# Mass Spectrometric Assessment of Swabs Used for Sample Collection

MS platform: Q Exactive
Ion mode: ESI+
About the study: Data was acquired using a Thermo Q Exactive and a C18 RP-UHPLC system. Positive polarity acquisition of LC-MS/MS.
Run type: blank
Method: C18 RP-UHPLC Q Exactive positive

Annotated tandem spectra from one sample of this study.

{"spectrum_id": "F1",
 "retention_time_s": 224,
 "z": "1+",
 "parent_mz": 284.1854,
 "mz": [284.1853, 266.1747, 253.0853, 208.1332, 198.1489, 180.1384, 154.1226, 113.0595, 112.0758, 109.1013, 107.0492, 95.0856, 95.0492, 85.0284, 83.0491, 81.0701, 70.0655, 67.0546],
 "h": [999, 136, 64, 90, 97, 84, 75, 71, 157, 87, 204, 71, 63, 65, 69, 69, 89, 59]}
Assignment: Ion formula C15H26NO4+; adduct and structure open. Estimated probability 0.97.
Peak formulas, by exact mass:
  67.0546 = C5H7+
  70.0655 = C4H8N+
  81.0701 = C6H9+
  83.0491 = C5H7O+
  85.0284 = C4H5O2+ (loss of C11H21NO2)
  95.0492 = C6H7O+ (loss of C9H19NO3)
  95.0856 = C7H11+ (loss of C8H15NO4)
  107.0492 = C7H7O+ (loss of C8H19NO3)
  109.1013 = C8H13+ (loss of C7H13NO4)
  112.0758 = C6H10NO+ (loss of C9H16O3)
  113.0595 = C6H9O2+ (loss of C9H17NO2)
  154.1226 = C9H16NO+ (loss of C6H10O3)
  180.1384 = C11H18NO+ (loss of C4H8O3)
  198.1489 = C11H20NO2+ (loss of C4H6O2)
  208.1332 = C12H18NO2+ (loss of C3H8O2)
  266.1747 = C15H24NO3+ (loss of H2O)
  284.1853 = C15H26NO4+ (precursor)

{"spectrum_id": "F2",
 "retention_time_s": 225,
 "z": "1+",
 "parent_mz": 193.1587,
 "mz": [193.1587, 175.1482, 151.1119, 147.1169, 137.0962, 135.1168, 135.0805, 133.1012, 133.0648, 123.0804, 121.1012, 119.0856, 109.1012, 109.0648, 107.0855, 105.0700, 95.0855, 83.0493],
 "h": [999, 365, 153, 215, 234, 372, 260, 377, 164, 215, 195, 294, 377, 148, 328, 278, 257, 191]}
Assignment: Ion formula C13H21O+; adduct and structure open. Estimated probability 1.00.
Structure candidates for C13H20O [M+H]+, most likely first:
  26% beta-ionone, CC(=O)C=CC1=C(C)CCCC1(C)C
  4% 4-[(E)-but-2-enylidene]-3,5,5-trimethylcyclohex-2-en-1-ol, CC=CC=C1C(C)=CC(O)CC1(C)C
  70% none of these
Peak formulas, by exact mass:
  83.0493 = C5H7O+ (loss of C8H14)
  95.0855 = C7H11+ (loss of C6H10O)
  105.0700 = C8H9+ (loss of C5H12O)
  107.0855 = C8H11+ (loss of C5H10O)
  109.0648 = C7H9O+ (loss of C6H12)
  109.1012 = C8H13+ (loss of C5H8O)
  119.0856 = C9H11+ (loss of C4H10O)
  123.0804 = C8H11O+ (loss of C5H10)
  133.1012 = C10H13+ (loss of C3H8O)
  135.0805 = C9H11O+ (loss of C4H10)
  135.1168 = C10H15+ (loss of C3H6O)
  137.0962 = C9H13O+ (loss of C4H8)
  147.1169 = C11H15+ (loss of C2H6O)
  151.1119 = C10H15O+ (loss of C3H6)
  175.1482 = C13H19+ (loss of H2O)
  193.1587 = C13H21O+ (precursor)

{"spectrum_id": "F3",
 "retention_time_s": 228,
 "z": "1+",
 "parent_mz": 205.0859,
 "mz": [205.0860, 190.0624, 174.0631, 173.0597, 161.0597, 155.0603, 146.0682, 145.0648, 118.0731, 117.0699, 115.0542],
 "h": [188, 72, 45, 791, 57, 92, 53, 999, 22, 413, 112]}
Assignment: Ion formula C12H13O3+; adduct and structure open. Estimated probability 1.00.
Peak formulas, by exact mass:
  115.0542 = C9H7+ (loss of C3H6O3)
  117.0699 = C9H9+ (loss of C3H4O3)
  145.0648 = C10H9O+ (loss of C2H4O2)
  161.0597 = C10H9O2+ (loss of C2H4O)
  173.0597 = C11H9O2+ (loss of CH4O)
  205.0860 = C12H13O3+ (precursor)
